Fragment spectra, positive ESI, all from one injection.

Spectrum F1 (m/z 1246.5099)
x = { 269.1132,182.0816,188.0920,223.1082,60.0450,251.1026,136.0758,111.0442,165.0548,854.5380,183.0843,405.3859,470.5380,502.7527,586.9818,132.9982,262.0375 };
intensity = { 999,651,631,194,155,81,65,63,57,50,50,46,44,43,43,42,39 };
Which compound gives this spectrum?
Not annotated. tR 1.4 min.

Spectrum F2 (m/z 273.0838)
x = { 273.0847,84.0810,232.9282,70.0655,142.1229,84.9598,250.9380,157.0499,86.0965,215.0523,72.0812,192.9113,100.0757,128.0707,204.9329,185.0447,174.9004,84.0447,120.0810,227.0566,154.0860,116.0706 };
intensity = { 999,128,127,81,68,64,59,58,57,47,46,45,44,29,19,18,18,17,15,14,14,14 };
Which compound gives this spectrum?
The ion is C12H14N2NaO4+. Another ion of the same compound would help confirm this. tR 1.4 min.
Peak formulas, by exact mass: 273.0847 C12H14N2NaO4+ precursor | 227.0566 C11H10NNaO3+• | 185.0447 C9H8NNaO2+• | 157.0499 C7H9O4+ | 154.0860 C8H12NO2+ | 128.0707 C6H10NO2+ | 120.0810 C8H10N+ | 116.0706 C5H10NO2+ | 100.0757 C5H10NO+ | 84.0810 C5H10N+ | 84.0447 C4H6NO+ | 72.0812 C4H10N+ | 70.0655 C4H8N+

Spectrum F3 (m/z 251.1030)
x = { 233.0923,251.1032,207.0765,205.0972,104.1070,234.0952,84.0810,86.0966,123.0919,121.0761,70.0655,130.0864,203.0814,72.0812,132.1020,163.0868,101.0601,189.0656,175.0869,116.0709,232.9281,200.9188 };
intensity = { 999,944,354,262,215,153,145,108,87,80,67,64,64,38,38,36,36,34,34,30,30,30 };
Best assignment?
The ion is C12H15N2O4+. tR 1.4 min.
Peak formulas, by exact mass: 251.1032 C12H15N2O4+ precursor | 233.0923 C12H13N2O3+ (loss of H2O) | 207.0765 C10H11N2O3+ (loss of C2H4O) | 205.0972 C11H13N2O2+ (loss of CH2O2) | 203.0814 C11H11N2O2+ (loss of CH4O2) | 130.0864 C6H12NO2+ | 123.0919 C7H11N2+ | 121.0761 C7H9N2+ | 84.0810 C5H10N+ | 70.0655 C4H8N+

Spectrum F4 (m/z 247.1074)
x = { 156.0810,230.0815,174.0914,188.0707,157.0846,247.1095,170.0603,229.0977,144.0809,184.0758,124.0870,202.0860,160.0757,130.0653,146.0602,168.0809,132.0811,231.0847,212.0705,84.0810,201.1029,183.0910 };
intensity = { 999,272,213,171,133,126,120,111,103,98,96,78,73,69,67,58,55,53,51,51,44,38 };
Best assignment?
Likely formula C13H14N2O3 ([M+H]+, ion C13H15N2O3+). tR 1.4 min.
Possible structures for C13H14N2O3 [M+H]+ (probability): O=C(O)C1Cc2c([nH]c3ccccc23)C(CO)N1 43% | 2-amino-5-(1H-indol-3-yl)-4-oxopentanoic acid, NC(CC(=O)Cc1c[nH]c2ccccc12)C(=O)O 4% | something else 53%
Peak formulas, by exact mass: 247.1095 C13H15N2O3+ precursor | 230.0815 C13H12NO3+ (loss of NH3) | 229.0977 C13H13N2O2+ (loss of H2O) | 212.0705 C13H10NO2+ (loss of H2O + NH3) | 202.0860 C12H12NO2+ (loss of CH3NO) | 201.1029 C12H13N2O+ (loss of CH2O2) | 188.0707 C11H10NO2+ (loss of C2H5NO) | 184.0758 C12H10NO+ (loss of CH5NO2) | 174.0914 C11H12NO+ (loss of C2H3NO2) | 170.0603 C11H8NO+ (loss of C2H7NO2) | 168.0809 C12H10N+ (loss of CH5NO3) | 160.0757 C10H10NO+ (loss of C3H5NO2) | 156.0810 C11H10N+ (loss of C2H5NO3) | 146.0602 C9H8NO+ | 144.0809 C10H10N+ | 132.0811 C9H10N+ | 130.0653 C9H8N+ | 84.0810 C5H10N+

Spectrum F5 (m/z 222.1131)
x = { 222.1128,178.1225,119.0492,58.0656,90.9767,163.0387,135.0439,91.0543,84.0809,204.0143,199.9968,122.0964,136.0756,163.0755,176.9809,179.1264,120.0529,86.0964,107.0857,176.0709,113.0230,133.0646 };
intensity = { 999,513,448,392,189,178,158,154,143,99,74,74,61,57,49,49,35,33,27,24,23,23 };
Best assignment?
The ion is C12H16NO3+. tR 1.5 min.
Possible structures for C12H16NO3 [M]+ (probability): C[N+](C)(C)CC(=O)c1ccc(C(=O)O)cc1 (in silico) 9% | C[N+](C)(C)C(C(=O)O)C(=O)c1ccccc1 (in silico) 7% | something else 84%
Peak formulas, by exact mass: 222.1128 C12H16NO3+ precursor | 178.1225 C11H16NO+ (loss of CO2) | 176.0709 C10H10NO2+ (loss of C2H6O) | 163.0755 C10H11O2+ (loss of C2H5NO) | 163.0387 C9H7O3+ (loss of C3H9N) | 136.0756 C8H10NO+ (loss of C4H6O2) | 135.0439 C8H7O2+ (loss of C4H9NO) | 133.0646 C9H9O+ (loss of C3H7NO2) | 122.0964 C8H12N+ | 119.0492 C8H7O+ | 113.0230 C5H5O3+ | 107.0857 C8H11+ | 91.0543 C7H7+ | 86.0964 C5H12N+ | 84.0809 C5H10N+ | 58.0656 C3H8N+

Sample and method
Species: Mus musculus
Acquired on: Q Exactive
Preparation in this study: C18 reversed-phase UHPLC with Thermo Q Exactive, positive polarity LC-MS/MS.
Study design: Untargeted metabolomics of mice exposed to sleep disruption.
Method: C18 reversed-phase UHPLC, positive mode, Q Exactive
Treatment: sleep disruption (group not specified)
Strain: C57BL/6N
Data set: ONR MouseStudy
